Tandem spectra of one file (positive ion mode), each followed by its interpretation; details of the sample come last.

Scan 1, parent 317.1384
86.097|59
123.044|1000 (C7H7O2+ (C11H14O3 lost))
137.060|120 (C8H9O2+ (C10H12O3 lost))
149.060|291 (C9H9O2+ (C9H12O3 lost))
151.075|77 (C9H11O2+ (C9H10O3 lost))
163.075|194 (C10H11O2+ (C8H10O3 lost))
175.076|744 (C11H11O2+ (C7H10O3 lost))
189.091|67 (C12H13O2+ (C6H8O3 lost))
271.107|47
299.128|362 (C18H19O4+ (H2O lost))
Assignment: Composition C18H21O5+; not identified further. Observed at 2.5 min.

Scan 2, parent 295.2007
84.045|46 (C4H6NO+)
84.081|45 (C5H10N+)
86.097|132 (C5H12N+)
107.049|184 (C7H7O+ (C9H20N2O2 lost))
120.081|214 (C8H10N+ (C8H17NO3 lost))
136.076|78 (C8H10NO+ (C8H17NO2 lost))
166.087|50 (C9H12NO2+ (C7H15NO lost))
206.118|1000 (C12H16NO2+ (C4H11NO lost))
278.176|298 (C16H24NO3+ (NH3 lost))
295.202|431 (C16H27N2O3+ precursor)
Assignment: Composition C16H27N2O3+; not identified further. Observed at 1.5 min.

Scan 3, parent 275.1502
70.066|207 (C4H8N+)
84.081|389 (C5H10N+ (C9H9N3O2 lost))
86.097|387 (C5H12N+ (C9H7N3O2 lost))
110.071|502 (C5H8N3+ (C9H11NO2 lost))
120.081|258 (C8H10N+ (C6H9N3O2 lost))
127.098|287 (C5H11N4+ (C9H8O2 lost))
129.102|201 (C6H13N2O+ (C8H6N2O lost))
215.118|429 (C13H15N2O+ (CH4N2O lost))
257.139|688 (C14H17N4O+ (H2O lost))
275.151|1000 (C14H19N4O2+ precursor)
Assignment: Composition C14H19N4O2+; not identified further. Observed at 0.6 min.

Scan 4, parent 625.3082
86.097|421 (C5H12N+)
116.071|1000 (C5H10NO2+)
120.081|677 (C8H10N+)
204.087|342 (C8H14NO5+)
222.098|849 (C8H16NO6+)
251.139|618 (C13H19N2O3+)
263.139|833 (C14H19N2O3+)
281.149|567 (C14H21N2O4+)
299.160|264 (C14H23N2O5+)
335.181|321
Assignment: C29H45N4O11+; most likely C29H44N4O11 as [M+H]+. No structure assigned. Observed at 3.1 min.
Candidates for C29H44N4O11 [M+H]+, with the chance of each: CCC(C)C(NC(=O)C(CO)NCC(=O)C(O)C(O)C(O)CO)C(=O)NC(Cc1ccccc1)C(=O)N1CCCC1C(=O)O (in silico) (0.07); CC(C)CC(NC(=O)C(CO)NCC(=O)C(O)C(O)C(O)CO)C(=O)NC(Cc1ccccc1)C(=O)N1CCCC1C(=O)O (in silico) (0.05); other (0.88)

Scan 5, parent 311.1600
70.065|883 (C4H8N+)
84.045|363 (C4H6NO+)
84.081|423 (C5H10N+)
120.081|495 (C8H10N+ (C7H13NO5 lost))
136.076|1000 (C8H10NO+ (C7H13NO4 lost))
182.081|382 (C9H12NO3+ (C6H11NO2 lost))
213.124|618 (C10H17N2O3+ (C5H6O2 lost))
264.123|404 (C14H18NO4+ (CH5NO lost))
292.117|388
311.162|491 (C15H23N2O5+ precursor)
Assignment: Tentative composition C15H23N2O5+. Observed at 0.5 min.

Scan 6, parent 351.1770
72.081|97 (C4H10N+)
84.081|145 (C5H10N+)
86.097|379 (C5H12N+)
130.087|95 (C6H12NO2+)
154.050|142 (C7H8NO3+ (C7H19NO5 lost))
164.107|204 (C10H14NO+ (C4H13NO7 lost))
189.124|139 (C8H17N2O3+ (C6H10O5 lost))
267.134|1000 (C13H19N2O4+ (CH8O4 lost))
297.145|164 (C14H21N2O5+ (3 H2O lost))
315.155|230 (C14H23N2O6+ (2 H2O lost))
Assignment: C14H27N2O8+; most likely C14H26N2O8 as [M+H]+. No structure assigned. Likely class: Carboxylic acids and derivatives. Observed at 0.4 min.
Candidates for C14H26N2O8 [M+H]+, with the chance of each: CC(C)CC(NCC(=O)C(O)C(O)C(O)CO)C(=O)NCC(=O)O (in silico) (0.10); CC(C)CC(NC(C=O)C(O)C(O)C(O)CO)C(=O)NCC(=O)O (in silico) (0.03); other (0.87)

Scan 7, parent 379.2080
72.081|444 (C4H10N+)
84.081|270 (C5H10N+)
86.097|185 (C5H12N+)
122.060|157 (C7H8NO+)
150.092|512 (C9H12NO+)
216.124|257 (C10H18NO4+ (C6H13NO4 lost))
295.165|1000 (C15H23N2O4+ (CH8O4 lost))
325.176|168 (C16H25N2O5+ (3 H2O lost))
331.130|209
343.188|272 (C16H27N2O6+ (2 H2O lost))
Assignment: C16H31N2O8+; most likely C16H30N2O8 as [M+H]+. No structure assigned. Observed at 0.4 min.
Candidates for C16H30N2O8 [M+H]+, with the chance of each: CC(C)C(NC(=O)C(NCC(=O)C(O)C(O)C(O)CO)C(C)C)C(=O)O (in silico) (0.12); CC(C)C(NC(=O)C(NCC1(O)OC(CO)C(O)C1O)C(C)C)C(=O)O (in silico) (0.04); other (0.84)

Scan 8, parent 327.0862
70.065|48
86.097|75
123.044|427 (C7H7O2+)
177.055|142 (C10H9O3+ (C8H6O3 lost))
189.055|56 (C11H9O3+ (C7H6O3 lost))
205.050|1000 (C11H9O4+ (C7H6O2 lost))
281.080|51 (C17H13O4+ (CH2O2 lost))
299.091|372 (C17H15O5+ (CO lost))
309.076|66 (C18H13O5+ (H2O lost))
327.087|397 (C18H15O6+ precursor)
Assignment: Composition C18H15O6+; not identified further. Observed at 2.7 min.

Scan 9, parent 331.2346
84.081|419 (C5H10N+)
86.097|1000 (C5H12N+)
129.102|561 (C6H13N2O+)
130.086|545 (C6H12NO2+)
147.113|869 (C6H15N2O2+ (C9H16N2O2 lost))
157.134|324 (C8H17N2O+ (C7H14N2O3 lost))
173.128|750
201.123|279
218.150|376 (C9H20N3O3+ (C6H11NO lost))
331.234|485 (C15H31N4O4+ precursor)
Assignment: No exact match. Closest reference: isoleucylisoleucyllysine, CCC(C)C(N)C(=O)NC(C(=O)NC(CCCCN)C(=O)O)C(C)CC ([M+H]+ 373.2809), shifted by -42.0470 (-C3H6). Formula C15H30N4O4, [M+H]+. Treat the relationship as a lead only. Observed at 2.0 min.

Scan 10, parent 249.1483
67.055|22 (C5H7+ (C10H14O3 lost))
91.054|43 (C7H7+ (C8H14O3 lost))
109.101|26 (C8H13+ (C7H8O3 lost))
131.086|89 (C10H11+ (C5H10O3 lost))
159.080|46 (C11H11O+ (C4H10O2 lost))
177.091|401 (C11H13O2+ (C4H8O lost))
178.094|26
185.133|28 (C14H17+ (CH2O2 + H2O lost))
231.138|127 (C15H19O2+ (H2O lost))
249.149|1000 (C15H21O3+ precursor)
Assignment: Composition C15H21O3+; not identified further. Observed at 3.1 min.

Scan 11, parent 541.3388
84.081|84 (C5H10N+)
98.097|70 (C6H12N+)
112.112|325 (C7H14N+)
129.139|295 (C7H17N2+)
151.075|89 (C9H11O2+)
155.118|75 (C8H15N2O+)
191.070|1000 (C11H11O3+)
248.128|196 (C14H18NO3+)
377.255|133 (C20H33N4O3+ (C10H12O2 lost))
541.339|537 (C30H45N4O5+ precursor)
Assignment: C30H45N4O5+; most likely C30H44N4O5 as [M+H]+. No structure assigned. Observed at 2.5 min.

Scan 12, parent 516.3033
70.065|708 (C4H8N+)
72.081|1000 (C4H10N+)
74.060|163 (C3H8NO+)
86.097|705 (C5H12N+)
110.071|188 (C5H8N3+)
157.097|282 (C7H13N2O2+)
173.128|196 (C8H17N2O2+)
185.092|365 (C8H13N2O3+)
201.124|150 (C9H17N2O3+)
284.161|171 (C13H22N3O4+)
Assignment: C23H42N5O8+; most likely C23H41N5O8 as [M+H]+. No structure assigned. Likely class: Polypeptides. Observed at 2.7 min.

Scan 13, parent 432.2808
70.066|830
72.081|610
84.081|329
86.097|988
89.060|1000 (C4H9O2+)
110.071|446
120.081|392
133.086|570 (C6H13O3+)
149.060|271 (C9H9O2+)
177.055|364 (C10H9O3+)
Assignment: Composition C18H42NO10+; not identified further. Likely class: Organooxygen compounds. Observed at 2.6 min.

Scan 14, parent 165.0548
109.065|42 (C7H9O+ (C2O2 lost))
120.081|92
123.044|313 (C7H7O2+ (C2H2O lost))
137.060|1000 (C8H9O2+ (CO lost))
142.967|71
165.055|583 (C9H9O3+ precursor)
Assignment: Composition C9H9O3+; not identified further. Observed at 1.1 min.

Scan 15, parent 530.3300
70.065|296 (C4H8N+)
72.081|275 (C4H10N+)
84.081|227 (C5H10N+)
86.097|367 (C5H12N+)
129.102|308 (C6H13N2O+)
186.124|1000 (C8H16N3O2+)
204.135|416 (C8H18N3O3+)
214.119|621 (C9H16N3O3+)
317.218|229 (C14H29N4O4+)
530.330|324 (C23H44N7O7+ precursor)
Assignment: C23H44N7O7+; most likely C23H43N7O7 as [M+H]+. No structure assigned. Likely class: Polypeptides. Observed at 0.5 min.

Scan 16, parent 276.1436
84.081|431 (C5H10N+ (C7H12O6 lost))
86.097|492 (C5H12N+ (C7H10O6 lost))
88.039|271 (C3H6NO2+ (C9H16O4 lost))
129.102|279
132.102|194 (C6H14NO2+ (C6H8O4 lost))
210.113|399 (C11H16NO3+ (CH6O3 lost))
212.128|194 (C11H18NO3+ (CH2O2 + H2O lost))
230.139|1000 (C11H20NO4+ (CH2O2 lost))
258.133|671 (C12H20NO5+ (H2O lost))
276.143|682 (C12H22NO6+ precursor)
Assignment: Composition C12H22NO6+; not identified further. Likely class: Carboxylic acids and derivatives. Observed at 0.4 min.

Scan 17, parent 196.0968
84.081|66 (C5H10N+ (C5H4O3 lost))
108.045|111 (C6H6NO+ (C4H8O2 lost))
125.071|101
154.942|54
168.102|1000 (C9H14NO2+ (CO lost))
169.106|48
172.953|155
181.060|58
190.965|50
196.097|945 (C10H14NO3+ precursor)
Assignment: C10H14NO3+; most likely C10H13NO3 as [M+H]+. No structure assigned. Likely class: Pyridines and derivatives. Observed at 0.4 min.
Candidates for C10H13NO3 [M+H]+, with the chance of each: 5-(1-hydroxybutyl)pyridine-2-carboxylic acid, CCCC(O)c1ccc(C(=O)O)nc1 (0.16); 5-(2-hydroxybutyl)pyridine-2-carboxylic acid, CCC(O)Cc1ccc(C(=O)O)nc1 (0.07); other (0.77)

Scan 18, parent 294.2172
72.081|650 (C4H10N+)
107.049|212 (C7H7O+ (C9H21N3O lost))
206.118|1000 (C12H16NO2+ (C4H12N2 lost))
207.121|47
223.145|116 (C12H19N2O2+ (C4H9N lost))
277.191|296 (C16H25N2O2+ (NH3 lost))
294.217|329 (C16H28N3O2+ precursor)
Assignment: C16H28N3O2+; most likely C16H27N3O2 as [M+H]+. No structure assigned. Likely class: Phenols. Observed at 2.7 min.
Candidates for C16H27N3O2 [M+H]+, with the chance of each: NCCCCNCCCNC(=O)CCc1ccc(O)cc1 (in silico) (0.19); NCCCNCCCCNC(=O)CCc1ccc(O)cc1 (in silico) (0.05); other (0.76)

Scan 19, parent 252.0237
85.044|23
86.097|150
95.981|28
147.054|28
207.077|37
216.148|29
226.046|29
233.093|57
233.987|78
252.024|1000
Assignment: Unassigned. Observed at 1.6 min.

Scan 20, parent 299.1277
86.096|55
123.044|1000 (C7H7O2+ (C11H12O2 lost))
133.065|55 (C9H9O+ (C9H10O3 lost))
137.060|139 (C8H9O2+ (C10H10O2 lost))
149.060|284 (C9H9O2+ (C9H10O2 lost))
151.076|76 (C9H11O2+ (C9H8O2 lost))
163.076|154 (C10H11O2+ (C8H8O2 lost))
175.076|491 (C11H11O2+ (C7H8O2 lost))
189.091|72 (C12H13O2+ (C6H6O2 lost))
299.128|954 (C18H19O4+ precursor)
Assignment: Composition C18H19O4+; not identified further. Observed at 2.5 min.

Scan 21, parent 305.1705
72.081|66 (C4H10N+)
86.097|190 (C5H12N+)
100.076|1000 (C5H10NO+)
116.071|127 (C5H10NO2+ (C8H15NO4 lost))
132.102|147 (C6H14NO2+ (C7H11NO4 lost))
145.097|181 (C6H13N2O2+ (C7H12O4 lost))
146.081|659 (C6H12NO3+ (C7H13NO3 lost))
173.092|58 (C7H13N2O3+ (C6H12O3 lost))
259.166|224 (C12H23N2O4+ (CH2O2 lost))
305.171|165 (C13H25N2O6+ precursor)
Assignment: C13H25N2O6+; most likely C13H24N2O6 as [M+H]+. No structure assigned. Likely class: Carboxylic acids and derivatives. Observed at 0.9 min.
Candidates for C13H24N2O6 [M+H]+, with the chance of each: CCC(C)C(NC(=O)C(NC(C)C(=O)O)C(C)O)C(=O)O (in silico) (0.05); CCC(C)C(NC(=O)C(C)NC(C(=O)O)C(C)O)C(=O)O (in silico) (0.05); other (0.90)

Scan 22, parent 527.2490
70.065|542 (C4H8N+)
72.081|325 (C4H10N+)
86.097|588 (C5H12N+)
101.071|168 (C4H9N2O+)
116.071|721 (C5H10NO2+)
120.081|720 (C8H10N+)
136.076|243 (C8H10NO+)
237.123|1000 (C12H17N2O3+)
263.139|540 (C14H19N2O3+)
265.119|492 (C13H17N2O4+)
Assignment: Composition C27H35N4O7+; not identified further. Observed at 2.9 min.

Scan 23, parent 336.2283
72.081|61 (C4H10N+)
100.076|73 (C5H10NO+)
107.049|105 (C7H7O+)
146.060|44 (C9H8NO+ (C9H22N2O2 lost))
206.118|1000 (C12H16NO2+ (C6H14N2O lost))
239.021|45
336.228|618 (C18H30N3O3+ precursor)
Assignment: C18H30N3O3+; most likely C18H29N3O3 as [M+H]+. No structure assigned. Likely class: Phenols. Observed at 1.1 min.
Candidates for C18H29N3O3 [M+H]+, with the chance of each: CC(=O)NCCCCNCCCNC(=O)CCc1ccc(O)cc1 (in silico) (0.22); other (0.78)

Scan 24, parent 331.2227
70.066|52 (C4H8N+)
72.081|123 (C4H10N+)
84.081|1000 (C5H10N+)
86.097|273 (C5H12N+)
130.086|831 (C6H12NO2+)
147.113|52 (C6H15N2O2+ (C10H16O3 lost))
268.191|260 (C15H26NO3+ (CH5NO2 lost))
331.224|536 (C16H31N2O5+ precursor)
Assignment: C16H31N2O5+; most likely C16H30N2O5 as [M+H]+. No structure assigned. Likely class: Carboxylic acids and derivatives. Observed at 1.2 min.
Candidates for C16H30N2O5 [M+H]+, with the chance of each: NC(CCCCNC(=O)CCCCCCCCC(=O)O)C(=O)O (in silico) (0.12); NCCCCC(NC(=O)CCCCCCCCC(=O)O)C(=O)O (in silico) (0.07); other (0.81)

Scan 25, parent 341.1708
70.065|680 (C4H8N+)
72.081|344 (C4H10N+)
84.081|1000 (C5H10N+)
86.097|945 (C5H12N+)
110.071|903
129.102|328 (C6H13N2O+)
136.076|614 (C8H10NO+)
156.077|410
182.081|386 (C9H12NO3+ (C7H13NO3 lost))
341.172|485 (C16H25N2O6+ precursor)
Assignment: Composition C16H25N2O6+; not identified further. Observed at 0.5 min.
Candidates for C16H24N2O6 [M+H]+, with the chance of each: Miridesap, O=C(O)C1CCCN1C(=O)CCCCC(=O)N1CCCC1C(=O)O (0.11); other (0.89)

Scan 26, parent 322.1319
86.097|543 (C5H12N+)
132.011|307 (C4H6NO2S+ (C9H18O4 lost))
137.096|240 (C9H13O+ (C4H11NO5S lost))
195.085|238 (C11H15OS+ (C2H9NO5 lost))
212.110|320 (C11H18NOS+ (C2H6O5 lost))
240.106|716 (C12H18NO2S+ (CH6O4 lost))
258.116|1000 (C12H20NO3S+ (CH2O2 + H2O lost))
259.100|836 (C12H19O4S+ (CH5NO2 lost))
286.112|296 (C13H20NO4S+ (2 H2O lost))
322.128|323
Assignment: C13H24NO6S+; most likely C13H23NO6S as [M+H]+. No structure assigned. Likely class: Carboxylic acids and derivatives. Observed at 2.7 min.

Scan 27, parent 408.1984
84.081|527 (C5H10N+)
86.097|431 (C5H12N+)
96.044|1000 (C5H6NO+)
110.071|791 (C5H8N3+)
126.055|410 (C6H8NO2+)
130.086|343 (C6H12NO2+)
144.066|576 (C6H10NO3+)
166.087|428 (C9H12NO2+)
212.092|518 (C10H14NO4+ (C6H16N2O5 lost))
324.156|704 (C15H22N3O5+ (CH8O4 lost))
Assignment: C16H30N3O9+; most likely C16H29N3O9 as [M+H]+. No structure assigned. Observed at 0.4 min.

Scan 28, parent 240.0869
55.055|98 (C4H7+ (C7H7NO5 lost))
83.049|46 (C5H7O+ (C6H7NO4 lost))
84.081|76 (C5H10N+ (C6H4O5 lost))
101.060|230 (C5H9O2+ (C6H5NO3 lost))
112.039|50 (C5H6NO2+ (C6H8O3 lost))
136.076|106 (C8H10NO+ (C3H4O4 lost))
140.034|1000 (C6H6NO3+ (C5H8O2 lost))
194.081|46 (C10H12NO3+ (CH2O2 lost))
224.091|63
240.086|99 (C11H14NO5+ precursor)
Assignment: C11H14NO5+; most likely C11H13NO5 as [M+H]+. No structure assigned. Likely class: Pyridines and derivatives. Observed at 0.4 min.

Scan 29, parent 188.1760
72.081|1000 (C4H10N+ from *CCCCN)
84.081|283 (C5H10N+ (C4H12N2O lost))
100.076|846 (C5H10NO+ from *CCCNC(C)=O)
114.091|166 (C6H12NO+ (C3H10N2 lost))
130.086|167
166.002|224
170.064|178
171.149|435 (C9H19N2O+ (NH3 lost))
184.013|797
188.176|337 (C9H22N3O+ precursor)
Assignment: Putatively N1-Acetylspermidine (C9H21N3O, [M+H]+): CC(=O)NCCCNCCCCN Stereochemistry is not determined. Observed at 0.2 min.

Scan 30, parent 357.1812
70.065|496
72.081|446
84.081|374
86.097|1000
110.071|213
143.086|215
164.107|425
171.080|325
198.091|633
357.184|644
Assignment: Not annotated. Observed at 2.4 min.

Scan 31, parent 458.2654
72.081|855 (C4H10N+)
86.097|162 (C5H12N+)
107.049|139 (C7H7O+)
165.055|116 (C9H9O3+)
205.134|154 (C12H17N2O+)
206.118|1000 (C12H16NO2+)
221.129|178 (C12H17N2O2+)
222.113|886 (C12H16NO3+)
441.238|106 (C25H33N2O5+ (NH3 lost))
458.265|799 (C25H36N3O5+ precursor)
Assignment: C25H36N3O5+; most likely C25H35N3O5 as [M+H]+. No structure assigned. Likely class: Phenols. Observed at 2.5 min.
Candidates for C25H35N3O5 [M+H]+, with the chance of each: NCCCCN(CCCNC(=O)CCc1ccc(O)cc1)C(=O)CCc1ccc(O)c(O)c1 (in silico) (0.10); NCCCCN(CCCNC(=O)CCc1ccc(O)c(O)c1)C(=O)CCc1ccc(O)cc1 (in silico) (0.06); other (0.84)

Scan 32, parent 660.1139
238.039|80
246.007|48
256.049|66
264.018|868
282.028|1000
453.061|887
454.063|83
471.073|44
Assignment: No annotation. Observed at 1.5 min.

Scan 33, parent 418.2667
72.081|94 (C4H10N+)
84.081|262 (C5H10N+)
86.097|1000 (C5H12N+)
129.102|309 (C6H13N2O+)
130.086|246 (C6H12NO2+)
141.066|61 (C6H9N2O2+)
147.113|240 (C6H15N2O2+)
260.196|90 (C12H26N3O3+ (C6H10N2O3 lost))
400.257|115 (C18H34N5O5+ (H2O lost))
418.265|268 (C18H36N5O6+ precursor)
Assignment: C18H36N5O6+; most likely C18H35N5O6 as [M+H]+. No structure assigned. Likely class: Polypeptides. Observed at 1.0 min.

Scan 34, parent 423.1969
84.081|116 (C5H10N+)
86.097|426 (C5H12N+)
164.107|432 (C10H14NO+)
196.133|136 (C11H18NO2+)
226.071|141 (C10H12NO5+ (C7H19NO5 lost))
230.139|196 (C11H20NO4+ (C6H11NO6 lost))
338.172|140
339.155|1000 (C16H23N2O6+ (CH8O4 lost))
369.165|154 (C17H25N2O7+ (3 H2O lost))
387.176|332 (C17H27N2O8+ (2 H2O lost))
Assignment: C17H31N2O10+; most likely C17H30N2O10 as [M+H]+. No structure assigned. Likely class: Carboxylic acids and derivatives. Observed at 0.4 min.
Candidates for C17H30N2O10 [M+H]+, with the chance of each: N-Fructosyl isoleucylglutamate, CCC(C)C(NCC1(O)OCC(O)C(O)C1O)C(=O)NC(CCC(=O)O)C(=O)O (0.14); CC(C)CC(NCC(=O)C(O)C(O)C(O)CO)C(=O)NC(CCC(=O)O)C(=O)O (in silico) (0.10); other (0.76)

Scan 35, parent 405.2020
70.065|234 (C4H8N+)
86.097|519 (C5H12N+)
91.054|231 (C7H7+)
120.081|199 (C8H10N+)
171.080|377 (C12H11O+)
198.092|549 (C13H12NO+)
210.113|228 (C11H16NO3+ (C10H13NO3 lost))
311.174|223 (C16H25NO5+•)
357.181|1000 (C20H25N2O4+ (CH4O2 lost))
387.190|197
Assignment: Composition C21H29N2O6+; not identified further. Likely class: Carboxylic acids and derivatives. Observed at 2.4 min.

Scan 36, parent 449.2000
138.053|134 (C5H9NNaO2+)
209.090|60 (C8H14N2NaO3+)
211.069|69 (C7H12N2NaO4+)
235.106|187 (C10H16N2NaO3+)
237.085|79 (C9H14N2NaO4+)
255.095|68
308.122|193 (C12H19N3NaO5+ (C7H11NO2 lost))
352.150|245
405.176|83
449.202|1000 (C19H30N4NaO7+ precursor)
Assignment: C19H30N4NaO7+; most likely C19H30N4O7 as [M+Na]+. No structure assigned. Likely class: Polypeptides. Observed at 1.5 min.

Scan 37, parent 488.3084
72.081|280 (C4H10N+)
84.081|275 (C5H10N+)
86.097|1000 (C5H12N+)
129.102|413 (C6H13N2O+)
130.086|189 (C6H12NO2+)
147.113|240 (C6H15N2O2+)
185.165|440 (C10H21N2O+)
258.145|350 (C11H20N3O4+)
276.155|223 (C11H22N3O5+)
488.310|492 (C22H42N5O7+ precursor)
Assignment: C22H42N5O7+; most likely C22H41N5O7 as [M+H]+. No structure assigned. Observed at 2.2 min.
Candidates for C22H41N5O7 [M+H]+, with the chance of each: CC(C)CC(N)C(=O)NC(C(=O)NC(CCC(=O)O)C(=O)NC(CCCCN)C(=O)O)C(C)C (in silico) (0.08); CCC(C)C(N)C(=O)NC(C(=O)NC(CCC(=O)O)C(=O)NC(CCCCN)C(=O)O)C(C)C (in silico) (0.04); other (0.88)

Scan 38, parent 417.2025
70.065|101 (C4H8N+)
72.081|622 (C4H10N+)
86.097|219 (C5H12N+)
110.071|68
123.044|278 (C7H7O2+)
165.055|191 (C9H9O3+)
236.128|1000 (C13H18NO3+ (C9H11NO3 lost))
253.155|770 (C13H21N2O3+ (C9H8O3 lost))
254.158|58
417.202|207 (C22H29N2O6+ precursor)
Assignment: C22H29N2O6+; most likely C22H28N2O6 as [M+H]+. No structure assigned. Likely class: Phenols. Observed at 2.7 min.
Candidates for C22H28N2O6 [M+H]+, with the chance of each: O=C(CCc1ccc(O)c(O)c1)NCCCCNC(=O)CCc1ccc(O)c(O)c1 (in silico) (0.20); O=C(CCc1ccc(O)cc1O)NCCCCNC(=O)CCc1ccc(O)cc1O (0.04); other (0.76)

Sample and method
Sample origin: Mus musculus
Instrument: Q Exactive
Method: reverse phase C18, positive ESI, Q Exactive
Extract: methanol-water (1:1)
Data set: ABX 3D Mouse Plates 1-16
